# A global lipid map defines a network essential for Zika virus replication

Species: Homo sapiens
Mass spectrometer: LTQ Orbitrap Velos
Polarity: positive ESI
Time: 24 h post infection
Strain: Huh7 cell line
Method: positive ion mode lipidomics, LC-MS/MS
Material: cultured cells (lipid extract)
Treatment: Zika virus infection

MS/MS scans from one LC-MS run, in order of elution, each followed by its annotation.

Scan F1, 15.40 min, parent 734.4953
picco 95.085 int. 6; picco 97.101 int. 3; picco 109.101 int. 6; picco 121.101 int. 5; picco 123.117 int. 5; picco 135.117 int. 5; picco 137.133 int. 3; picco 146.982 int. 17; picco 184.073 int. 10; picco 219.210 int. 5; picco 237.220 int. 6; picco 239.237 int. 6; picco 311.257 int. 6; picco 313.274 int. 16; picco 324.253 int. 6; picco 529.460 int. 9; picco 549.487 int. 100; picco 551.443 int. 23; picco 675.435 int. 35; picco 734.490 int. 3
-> Ion formula C38H73NO10P+; adduct and structure open. Likely class: Glycerophospholipids. Confidence 1.00.

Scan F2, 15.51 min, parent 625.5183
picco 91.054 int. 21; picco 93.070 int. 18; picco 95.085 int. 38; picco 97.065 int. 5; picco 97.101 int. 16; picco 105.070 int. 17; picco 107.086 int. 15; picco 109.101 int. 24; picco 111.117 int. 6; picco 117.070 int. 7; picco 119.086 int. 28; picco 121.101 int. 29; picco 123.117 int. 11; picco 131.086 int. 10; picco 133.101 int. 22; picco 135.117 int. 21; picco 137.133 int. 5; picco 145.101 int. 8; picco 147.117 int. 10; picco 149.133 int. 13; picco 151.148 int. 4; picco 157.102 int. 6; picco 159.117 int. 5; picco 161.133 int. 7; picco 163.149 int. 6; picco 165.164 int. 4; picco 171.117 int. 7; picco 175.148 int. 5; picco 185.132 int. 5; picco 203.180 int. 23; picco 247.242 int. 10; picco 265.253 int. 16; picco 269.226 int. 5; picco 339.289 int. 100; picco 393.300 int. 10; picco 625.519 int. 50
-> Ion formula C41H69O4+; adduct and structure open. Likely class: Glycerolipids. Confidence 0.98.

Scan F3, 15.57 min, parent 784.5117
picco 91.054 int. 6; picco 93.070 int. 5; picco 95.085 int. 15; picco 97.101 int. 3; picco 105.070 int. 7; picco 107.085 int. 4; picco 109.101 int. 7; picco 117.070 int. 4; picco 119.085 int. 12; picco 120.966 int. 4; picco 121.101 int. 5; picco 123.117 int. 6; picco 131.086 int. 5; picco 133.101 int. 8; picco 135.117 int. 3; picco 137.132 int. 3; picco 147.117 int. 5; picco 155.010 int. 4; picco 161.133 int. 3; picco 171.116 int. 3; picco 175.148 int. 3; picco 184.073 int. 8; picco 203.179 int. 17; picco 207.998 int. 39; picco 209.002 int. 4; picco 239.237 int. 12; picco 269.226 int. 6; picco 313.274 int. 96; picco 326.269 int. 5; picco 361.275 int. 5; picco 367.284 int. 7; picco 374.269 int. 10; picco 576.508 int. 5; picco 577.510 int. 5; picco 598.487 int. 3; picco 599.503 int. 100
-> Lipid: PS 36:4 (C42H74NO10P, [M+H]+).

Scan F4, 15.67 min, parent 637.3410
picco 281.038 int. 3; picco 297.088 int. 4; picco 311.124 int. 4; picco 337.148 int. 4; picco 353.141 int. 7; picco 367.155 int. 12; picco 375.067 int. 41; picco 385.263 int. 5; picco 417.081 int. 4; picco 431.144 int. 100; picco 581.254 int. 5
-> Level 4: C36H41FN8O2 | [M+H]+.

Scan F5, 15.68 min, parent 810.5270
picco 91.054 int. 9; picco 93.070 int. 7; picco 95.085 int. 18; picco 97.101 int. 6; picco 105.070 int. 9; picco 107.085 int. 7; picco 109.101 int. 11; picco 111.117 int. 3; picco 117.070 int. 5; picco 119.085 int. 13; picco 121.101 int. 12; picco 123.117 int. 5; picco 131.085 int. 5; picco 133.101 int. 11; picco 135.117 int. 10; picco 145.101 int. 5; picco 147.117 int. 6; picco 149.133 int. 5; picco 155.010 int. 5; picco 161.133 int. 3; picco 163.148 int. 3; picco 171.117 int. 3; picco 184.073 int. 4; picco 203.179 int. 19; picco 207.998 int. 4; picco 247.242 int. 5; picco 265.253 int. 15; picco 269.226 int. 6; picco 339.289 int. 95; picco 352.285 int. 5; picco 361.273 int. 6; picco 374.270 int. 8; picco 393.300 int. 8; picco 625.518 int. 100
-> phosphatidylserine; PS 38:5; C44H76NO10P; [M+H]+.

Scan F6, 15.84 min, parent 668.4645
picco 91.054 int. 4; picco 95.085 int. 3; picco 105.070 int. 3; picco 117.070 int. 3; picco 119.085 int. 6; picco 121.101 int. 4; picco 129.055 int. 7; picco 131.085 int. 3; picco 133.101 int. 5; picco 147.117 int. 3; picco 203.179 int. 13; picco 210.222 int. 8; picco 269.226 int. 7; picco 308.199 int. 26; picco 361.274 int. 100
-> Ion formula C37H67NO7P+; adduct and structure open. Likely class: Glycerophospholipids. Confidence 0.94.

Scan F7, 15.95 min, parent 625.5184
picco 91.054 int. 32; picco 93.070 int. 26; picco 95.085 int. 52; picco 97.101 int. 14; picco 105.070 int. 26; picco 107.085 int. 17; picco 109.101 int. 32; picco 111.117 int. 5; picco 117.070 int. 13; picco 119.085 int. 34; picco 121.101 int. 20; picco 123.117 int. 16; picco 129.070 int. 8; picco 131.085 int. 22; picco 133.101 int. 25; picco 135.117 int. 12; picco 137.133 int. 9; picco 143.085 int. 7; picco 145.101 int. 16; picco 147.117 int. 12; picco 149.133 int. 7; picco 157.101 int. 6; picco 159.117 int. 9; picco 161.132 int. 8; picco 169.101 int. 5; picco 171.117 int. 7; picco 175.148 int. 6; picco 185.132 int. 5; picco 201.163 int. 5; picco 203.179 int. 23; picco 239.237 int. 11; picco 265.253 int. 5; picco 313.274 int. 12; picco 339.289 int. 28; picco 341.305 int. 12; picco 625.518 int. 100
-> C41H69O4+; most likely C41H70O5 as [M+H-H2O]+. No structure assigned. Likely class: Glycerolipids. Confidence 0.97.

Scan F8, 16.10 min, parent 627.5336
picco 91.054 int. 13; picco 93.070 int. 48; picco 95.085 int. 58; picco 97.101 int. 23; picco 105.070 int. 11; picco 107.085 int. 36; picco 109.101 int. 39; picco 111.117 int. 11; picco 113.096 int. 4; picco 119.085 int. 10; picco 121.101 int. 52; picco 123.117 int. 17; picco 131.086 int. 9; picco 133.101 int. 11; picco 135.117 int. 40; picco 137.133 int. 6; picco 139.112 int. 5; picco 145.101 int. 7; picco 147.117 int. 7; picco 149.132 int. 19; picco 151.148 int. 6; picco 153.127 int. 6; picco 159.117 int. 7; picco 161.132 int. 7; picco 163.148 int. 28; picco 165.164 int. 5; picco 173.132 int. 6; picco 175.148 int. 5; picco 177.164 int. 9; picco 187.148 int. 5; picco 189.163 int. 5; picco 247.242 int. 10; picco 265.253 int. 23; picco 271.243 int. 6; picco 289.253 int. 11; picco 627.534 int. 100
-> C41H71O4+; most likely C41H72O5 as [M+H-H2O]+. No structure assigned. Likely class: Glycerolipids. Confidence 0.99.

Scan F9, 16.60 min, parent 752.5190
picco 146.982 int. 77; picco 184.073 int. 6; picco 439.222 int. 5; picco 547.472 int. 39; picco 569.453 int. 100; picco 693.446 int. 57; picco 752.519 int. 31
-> C40H76NNaO8P+; most likely C40H76NO8P as [M+Na]+. No structure assigned. Likely class: Glycerophospholipids. Confidence 0.98.

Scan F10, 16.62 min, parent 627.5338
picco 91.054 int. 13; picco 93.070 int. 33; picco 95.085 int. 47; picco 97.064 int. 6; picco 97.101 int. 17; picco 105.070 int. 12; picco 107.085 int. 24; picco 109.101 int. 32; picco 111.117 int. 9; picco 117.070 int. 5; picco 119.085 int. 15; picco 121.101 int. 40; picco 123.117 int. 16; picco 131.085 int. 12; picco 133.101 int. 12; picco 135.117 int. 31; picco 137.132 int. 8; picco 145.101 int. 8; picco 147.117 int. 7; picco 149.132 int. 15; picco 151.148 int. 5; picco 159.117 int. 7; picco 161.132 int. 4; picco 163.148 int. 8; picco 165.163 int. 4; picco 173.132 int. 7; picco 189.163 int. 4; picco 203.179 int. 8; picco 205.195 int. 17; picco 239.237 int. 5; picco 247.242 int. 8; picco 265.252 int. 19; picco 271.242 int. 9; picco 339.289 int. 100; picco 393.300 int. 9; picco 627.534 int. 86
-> C41H71O4+; most likely C41H72O5 as [M+H-H2O]+. No structure assigned. Confidence 0.95.

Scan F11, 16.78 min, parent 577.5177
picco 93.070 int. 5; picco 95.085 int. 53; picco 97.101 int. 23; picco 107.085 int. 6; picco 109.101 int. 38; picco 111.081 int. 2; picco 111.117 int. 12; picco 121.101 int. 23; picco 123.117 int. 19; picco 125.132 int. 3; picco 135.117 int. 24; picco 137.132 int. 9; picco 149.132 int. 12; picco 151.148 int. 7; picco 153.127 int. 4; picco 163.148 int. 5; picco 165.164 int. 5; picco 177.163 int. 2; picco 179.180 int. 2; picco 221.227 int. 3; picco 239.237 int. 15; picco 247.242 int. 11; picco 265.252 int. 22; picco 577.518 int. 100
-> Ion formula C37H69O4+; adduct and structure open. Likely class: Glycerolipids. Confidence 1.00.

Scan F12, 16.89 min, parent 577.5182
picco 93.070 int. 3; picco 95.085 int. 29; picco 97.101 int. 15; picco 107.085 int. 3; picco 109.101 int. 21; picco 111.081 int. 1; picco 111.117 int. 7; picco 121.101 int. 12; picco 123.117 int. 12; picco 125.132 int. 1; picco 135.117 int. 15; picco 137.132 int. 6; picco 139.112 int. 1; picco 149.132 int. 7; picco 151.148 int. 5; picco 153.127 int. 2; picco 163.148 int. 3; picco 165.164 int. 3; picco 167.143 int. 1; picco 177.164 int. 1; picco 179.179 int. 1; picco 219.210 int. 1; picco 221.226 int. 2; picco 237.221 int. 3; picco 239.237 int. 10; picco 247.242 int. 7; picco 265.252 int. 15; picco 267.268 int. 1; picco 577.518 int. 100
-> Ion formula C37H69O4+; adduct and structure open. Likely class: Glycerolipids. Confidence 1.00.
